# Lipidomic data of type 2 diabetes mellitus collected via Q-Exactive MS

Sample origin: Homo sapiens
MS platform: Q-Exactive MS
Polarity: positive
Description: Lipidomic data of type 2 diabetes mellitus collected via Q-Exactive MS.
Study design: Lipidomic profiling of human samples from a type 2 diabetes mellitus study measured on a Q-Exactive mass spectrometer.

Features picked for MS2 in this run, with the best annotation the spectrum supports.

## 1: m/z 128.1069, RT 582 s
70.066 (999) <C4H8N+>
128.107 (665) <C7H14NO+ precursor>
83.086 (131) <C6H11+>
69.034 (103) <C4H5O+>
88.076 (92) <C4H10NO+>
110.097 (58) <C7H12N+>
84.081 (58) <C5H10N+>
86.060 (58) <C4H8NO+>
111.092 (46)
87.929 (36)
71.069 (36)
59.061 (34)
81.070 (33)
55.055 (27)
69.070 (25)
82.066 (25)
Which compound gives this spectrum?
Composition C7H14NO+; not identified further.

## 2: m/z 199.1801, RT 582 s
74.097 (999) <C4H12N+>
199.180 (422) <C11H23N2O+ precursor>
100.076 (364) <C5H10NO+>
98.976 (267)
116.986 (127)
98.097 (70) <C6H12N+>
83.086 (43) <C6H11+>
69.071 (39)
72.045 (38)
92.019 (37)
134.997 (35)
71.086 (27)
182.063 (27)
117.103 (24)
62.983 (24)
92.024 (22)
144.138 (19)
60.949 (15)
57.052 (13)
Best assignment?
Likely formula C11H22N2O ([M+H]+, ion C11H23N2O+).
Possible structures for C11H22N2O [M+H]+ (probability): 3-cyclohexyl-1,1-diethylurea, CCN(CC)C(=O)NC1CCCCC1: 0.14 | something else: 0.86

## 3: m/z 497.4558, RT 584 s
71.086 (999) <C5H11+>
57.071 (965) <C4H9+>
85.102 (700) <C6H13+>
129.055 (568) <C6H9O3+>
111.044 (507) <C6H7O2+>
101.060 (430) <C5H9O2+>
92.021 (304)
85.029 (248) <C4H5O2+>
297.242 (182) <C18H33O3+>
147.065 (174) <C6H11O4+>
69.070 (108) <C5H9+>
184.073 (99)
117.055 (96) <C5H9O3+>
99.117 (92) <C7H15+>
104.107 (92)
97.101 (91) <C7H13+>
95.085 (89) <C7H11+>
55.055 (83) <C4H7+>
89.060 (81)
455.313 (80)
81.070 (76) <C6H9+>
415.358 (73)
83.086 (71) <C6H11+>
83.050 (69) <C5H7O+>
100.112 (65)
311.262 (65)
315.255 (59)
86.097 (56)
67.055 (49) <C5H7+>
73.029 (44) <C3H5O2+>
58.066 (43)
104.022 (40)
What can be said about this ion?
Composition C31H61O4+; not identified further. Class: Fatty Acyls.

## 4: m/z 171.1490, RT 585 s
171.149 (999) <C9H19N2O+ precursor>
89.071 (711) <C3H9N2O+>
72.045 (539) <C3H6NO+>
83.086 (176) <C6H11+>
111.092 (139) <C6H11N2+>
148.977 (38)
70.066 (32) <C4H8N+>
55.055 (29) <C4H7+>
110.097 (13)
109.101 (13)
68.050 (11)
92.022 (10)
59.061 (9)
88.953 (9)
73.048 (8)
86.097 (7)
Which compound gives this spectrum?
Likely formula C9H18N2O ([M+H]+, ion C9H19N2O+).
Possible structures for C9H18N2O [M+H]+ (probability): 3-Cyclohexyl-1,1-dimethylurea, CN(C)C(=O)NC1CCCCC1: 0.28 | something else: 0.72

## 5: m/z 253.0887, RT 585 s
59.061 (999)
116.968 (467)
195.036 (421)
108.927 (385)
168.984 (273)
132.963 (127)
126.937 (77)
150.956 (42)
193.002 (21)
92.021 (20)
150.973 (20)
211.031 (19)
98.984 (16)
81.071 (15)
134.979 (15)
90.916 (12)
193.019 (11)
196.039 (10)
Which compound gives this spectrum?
No annotation.

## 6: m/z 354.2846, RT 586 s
103.076 (999) <C5H11O2+>
71.086 (380) <C5H11+>
57.071 (313) <C4H9+>
59.050 (258) <C3H7O+>
85.102 (214) <C6H13+>
87.044 (122) <C4H7O2+>
175.133 (81) <C9H19O3+>
310.345 (71)
254.285 (63)
101.096 (43) <C6H13O+>
268.299 (42)
163.133 (41) <C8H19O3+>
119.070 (37)
311.350 (33)
92.023 (32)
312.327 (30)
354.286 (30) <C17H40NO6+ precursor>
298.310 (29)
70.066 (28)
89.060 (25)
104.079 (16)
55.055 (15)
57.034 (15)
83.086 (14)
69.071 (12)
99.117 (11)
325.157 (11)
107.071 (10)
95.086 (10)
Identity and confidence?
Likely formula C17H36O6 ([M+NH4]+, ion C17H40NO6+). Class: Organooxygen compounds.
Possible structures for C17H36O6 [M+NH4]+ (probability): CCCCOCCOCCOCOCCOCCOCCCC: 0.40 | something else: 0.60

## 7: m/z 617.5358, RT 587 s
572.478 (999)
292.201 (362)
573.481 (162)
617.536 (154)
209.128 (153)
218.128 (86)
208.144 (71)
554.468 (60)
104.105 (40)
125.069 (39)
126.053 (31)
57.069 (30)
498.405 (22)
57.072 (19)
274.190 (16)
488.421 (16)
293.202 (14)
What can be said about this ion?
Unknown.

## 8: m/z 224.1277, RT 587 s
224.127 (999) <C12H18NO3+ precursor>
165.054 (448) <C9H9O3+>
93.070 (373) <C7H9+>
121.065 (226) <C8H9O+>
79.055 (133) <C6H7+>
58.066 (93) <C3H8N+>
91.054 (80) <C7H7+>
60.082 (51) <C3H10N+>
98.984 (39)
149.023 (25)
166.058 (19)
142.057 (16)
Which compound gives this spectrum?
Composition C12H18NO3+; not identified further.
Possible structures for C12H18NO3 [M]+ (probability): tyrosine betaine, C[N+](C)(C)C(Cc1ccc(O)cc1)C(=O)O: 0.10 | C[N+](C)(C)CC(OC(=O)O)c1ccccc1 (in silico): 0.05 | something else: 0.85

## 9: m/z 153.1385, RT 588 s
153.138 (999) <C9H17N2+ precursor>
111.092 (140) <C6H11N2+>
116.968 (109)
92.932 (37)
124.100 (25)
98.097 (23) <C6H12N+>
112.095 (21)
70.066 (20) <C4H8N+>
68.050 (19) <C4H6N+>
92.020 (15)
81.070 (9) <C6H9+>
88.937 (7)
126.102 (6)
110.943 (5)
Which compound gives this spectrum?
Composition C9H17N2+; not identified further.

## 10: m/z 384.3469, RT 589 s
384.346 (999) <C23H46NO3+ precursor>
132.065 (485) <C5H10NO3+>
86.061 (242) <C4H8NO+>
58.066 (228) <C3H8N+>
57.071 (127) <C4H9+>
71.086 (126) <C5H11+>
60.045 (107) <C2H6NO+>
85.102 (65) <C6H13+>
114.055 (44) <C5H8NO2+>
96.045 (35) <C5H6NO+>
68.050 (32) <C4H6N+>
117.055 (31) <C5H9O3+>
282.315 (15)
92.020 (14)
366.335 (13)
85.029 (8)
133.068 (6)
Annotation?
Composition C23H46NO3+; not identified further.
Possible structures for C23H45NO3 [M+H]+ (probability): 4-hydroxy-1-octadecylpyrrolidine-2-carboxylic acid, CCCCCCCCCCCCCCCCCCN1CC(O)CC1C(=O)O: 0.28 | something else: 0.72

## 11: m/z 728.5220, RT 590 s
184.073 (999) <C5H15NO4P+>
86.097 (176) <C5H12N+>
728.521 (110) <C40H75NO8P+ precursor>
125.000 (109) <C2H6O4P+>
60.082 (36)
104.107 (17)
185.076 (11)
Which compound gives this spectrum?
Fragments are those of a phosphatidylcholine. Mass fits PC 32:3, C40H74NO8P, as [M+H]+.

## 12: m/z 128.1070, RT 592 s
70.066 (999) <C4H8N+>
128.107 (638) <C7H14NO+ precursor>
83.086 (181) <C6H11+>
92.021 (175)
88.076 (112) <C4H10NO+>
111.092 (105)
69.034 (53) <C4H5O+>
84.081 (53) <C5H10N+>
110.096 (47) <C7H12N+>
82.066 (46) <C5H8N+>
86.061 (30)
109.076 (27)
74.914 (22)
58.066 (20)
Best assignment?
Composition C7H14NO+; not identified further.
